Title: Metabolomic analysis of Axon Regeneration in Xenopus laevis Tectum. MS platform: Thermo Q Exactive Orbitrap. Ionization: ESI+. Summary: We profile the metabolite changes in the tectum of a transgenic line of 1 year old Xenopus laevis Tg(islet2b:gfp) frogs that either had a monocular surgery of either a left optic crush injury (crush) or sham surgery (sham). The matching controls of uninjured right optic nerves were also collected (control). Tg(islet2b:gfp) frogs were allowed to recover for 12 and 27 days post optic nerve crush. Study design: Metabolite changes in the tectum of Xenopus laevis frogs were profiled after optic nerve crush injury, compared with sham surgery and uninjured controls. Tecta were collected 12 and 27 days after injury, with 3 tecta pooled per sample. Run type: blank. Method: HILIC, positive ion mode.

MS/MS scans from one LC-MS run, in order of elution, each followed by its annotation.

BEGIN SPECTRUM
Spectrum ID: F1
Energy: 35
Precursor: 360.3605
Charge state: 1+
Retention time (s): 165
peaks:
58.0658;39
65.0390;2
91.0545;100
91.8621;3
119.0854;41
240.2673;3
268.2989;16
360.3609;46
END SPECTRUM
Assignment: Assigned ions: 119.0854 C9H11+, 91.0545 C7H7+, 58.0658 C3H8N+. Likely formula C25H46N ([M]+, ion C25H46N+). Likely class: Benzene and substituted derivatives.
Ranked candidates for C25H46N [M]+: (4-ethylphenyl)methyl-dimethyl-tetradecylazanium, CCCCCCCCCCCCCC[N+](C)(C)Cc1ccc(CC)cc1 49% | Cetalkonium, CCCCCCCCCCCCCCCC[N+](C)(C)Cc1ccccc1 13% | something else 38%

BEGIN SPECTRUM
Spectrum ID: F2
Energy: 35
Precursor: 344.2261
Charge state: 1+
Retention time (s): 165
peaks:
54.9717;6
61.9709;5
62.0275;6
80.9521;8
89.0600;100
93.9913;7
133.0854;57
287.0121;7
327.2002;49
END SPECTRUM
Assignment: Peaks explained: 327.2002 C14H31O8+, 133.0854 C6H13O3+, 89.0600 C4H9O2+. [M+NH4]+ of C14H30O8: heptaethylene glycol, OCCOCCOCCOCCOCCOCCOCCO. Likely class: Organooxygen compounds.
Ranked candidates for C14H30O8 [M+NH4]+: heptaethylene glycol, OCCOCCOCCOCCOCCOCCOCCO 93% | something else 7%

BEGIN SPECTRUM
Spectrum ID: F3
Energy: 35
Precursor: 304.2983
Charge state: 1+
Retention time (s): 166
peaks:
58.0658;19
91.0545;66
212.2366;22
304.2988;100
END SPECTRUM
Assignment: Assigned ions: 212.2366 C14H30N+, 91.0545 C7H7+, 58.0658 C3H8N+. Benzododecinium, CCCCCCCCCCCC[N+](C)(C)Cc1ccccc1 or a close isomer (C21H38N, [M]+). Likely class: Benzene and substituted derivatives.
Ranked candidates for C21H38N [M]+: Benzododecinium, CCCCCCCCCCCC[N+](C)(C)Cc1ccccc1 97% | something else 3%

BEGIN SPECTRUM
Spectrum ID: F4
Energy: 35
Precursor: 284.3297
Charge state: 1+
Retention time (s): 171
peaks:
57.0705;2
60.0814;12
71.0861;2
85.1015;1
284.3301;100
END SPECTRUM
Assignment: Fragments: 71.0861 C5H11+, 60.0814 C3H10N+, 57.0705 C4H9+. Likely formula C19H42N ([M]+, ion C19H42N+). Likely class: Organonitrogen compounds.
Ranked candidates for C19H42N [M]+: cetrimonium, CCCCCCCCCCCCCCCC[N+](C)(C)C 14% | something else 86%

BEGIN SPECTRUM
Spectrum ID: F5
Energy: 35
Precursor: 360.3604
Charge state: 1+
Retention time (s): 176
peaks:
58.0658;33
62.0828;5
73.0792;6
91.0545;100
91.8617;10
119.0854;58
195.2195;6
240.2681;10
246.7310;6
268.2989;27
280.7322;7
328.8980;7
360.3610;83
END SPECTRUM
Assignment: Peaks explained: 268.2989 C18H38N+, 240.2681 C16H34N+, 119.0854 C9H11+, 91.0545 C7H7+, 58.0658 C3H8N+. Likely formula C25H46N ([M]+, ion C25H46N+). Likely class: Benzene and substituted derivatives.
Ranked candidates for C25H46N [M]+: (4-ethylphenyl)methyl-dimethyl-tetradecylazanium, CCCCCCCCCCCCCC[N+](C)(C)Cc1ccc(CC)cc1 49% | Cetalkonium, CCCCCCCCCCCCCCCC[N+](C)(C)Cc1ccccc1 13% | something else 38%

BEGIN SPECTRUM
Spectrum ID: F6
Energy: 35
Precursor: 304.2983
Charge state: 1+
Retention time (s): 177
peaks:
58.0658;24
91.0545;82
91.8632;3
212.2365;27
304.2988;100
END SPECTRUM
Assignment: Fragment formulas: 212.2365 C14H30N+, 91.0545 C7H7+, 58.0658 C3H8N+. Benzododecinium, CCCCCCCCCCCC[N+](C)(C)Cc1ccccc1 or a close isomer (C21H38N, [M]+). Likely class: Benzene and substituted derivatives.
Ranked candidates for C21H38N [M]+: Benzododecinium, CCCCCCCCCCCC[N+](C)(C)Cc1ccccc1 96% | something else 4%

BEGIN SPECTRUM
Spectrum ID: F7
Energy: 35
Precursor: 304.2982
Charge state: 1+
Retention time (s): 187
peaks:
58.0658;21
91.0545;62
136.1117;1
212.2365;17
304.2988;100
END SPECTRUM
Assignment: Benzododecinium, CCCCCCCCCCCC[N+](C)(C)Cc1ccccc1 or a close isomer (C21H38N, [M]+). Likely class: Benzene and substituted derivatives.
Ranked candidates for C21H38N [M]+: Benzododecinium, CCCCCCCCCCCC[N+](C)(C)Cc1ccccc1 96% | something else 4%

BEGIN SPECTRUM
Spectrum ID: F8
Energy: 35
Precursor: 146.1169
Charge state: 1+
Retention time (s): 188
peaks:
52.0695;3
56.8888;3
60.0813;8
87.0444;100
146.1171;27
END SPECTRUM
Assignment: Assigned ions: 87.0444 C4H7O2+, 60.0813 C3H10N+. Ion formula C7H16NO2+; adduct and structure open.

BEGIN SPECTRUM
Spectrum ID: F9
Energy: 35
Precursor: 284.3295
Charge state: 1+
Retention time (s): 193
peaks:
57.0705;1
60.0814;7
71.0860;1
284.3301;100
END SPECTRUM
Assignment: Peaks explained: 60.0814 C3H10N+, 57.0705 C4H9+. Likely formula C19H42N ([M]+, ion C19H42N+). Likely class: Organonitrogen compounds.
Ranked candidates for C19H42N [M]+: cetrimonium, CCCCCCCCCCCCCCCC[N+](C)(C)C 14% | something else 86%

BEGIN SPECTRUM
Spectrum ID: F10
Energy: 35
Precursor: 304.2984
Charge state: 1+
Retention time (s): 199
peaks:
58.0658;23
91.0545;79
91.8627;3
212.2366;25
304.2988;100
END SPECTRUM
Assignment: Assigned ions: 212.2366 C14H30N+, 91.0545 C7H7+, 58.0658 C3H8N+. Benzododecinium, CCCCCCCCCCCC[N+](C)(C)Cc1ccccc1 or a close isomer (C21H38N, [M]+). Likely class: Benzene and substituted derivatives.
Ranked candidates for C21H38N [M]+: Benzododecinium, CCCCCCCCCCCC[N+](C)(C)Cc1ccccc1 97% | something else 3%

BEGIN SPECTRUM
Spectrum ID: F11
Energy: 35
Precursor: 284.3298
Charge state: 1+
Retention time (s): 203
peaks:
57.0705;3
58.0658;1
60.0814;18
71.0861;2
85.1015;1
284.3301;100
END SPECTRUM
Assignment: Assigned ions: 60.0814 C3H10N+, 57.0705 C4H9+. Likely formula C19H42N ([M]+, ion C19H42N+). Likely class: Organonitrogen compounds.
Ranked candidates for C19H42N [M]+: cetrimonium, CCCCCCCCCCCCCCCC[N+](C)(C)C 14% | something else 86%

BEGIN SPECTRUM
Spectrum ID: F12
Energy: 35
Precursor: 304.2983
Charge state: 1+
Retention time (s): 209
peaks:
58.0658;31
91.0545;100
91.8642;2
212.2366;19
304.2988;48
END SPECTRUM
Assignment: Assigned ions: 212.2366 C14H30N+, 91.0545 C7H7+, 58.0658 C3H8N+. Benzododecinium, CCCCCCCCCCCC[N+](C)(C)Cc1ccccc1 or a close isomer (C21H38N, [M]+). Likely class: Benzene and substituted derivatives.
Ranked candidates for C21H38N [M]+: Benzododecinium, CCCCCCCCCCCC[N+](C)(C)Cc1ccccc1 96% | something else 4%
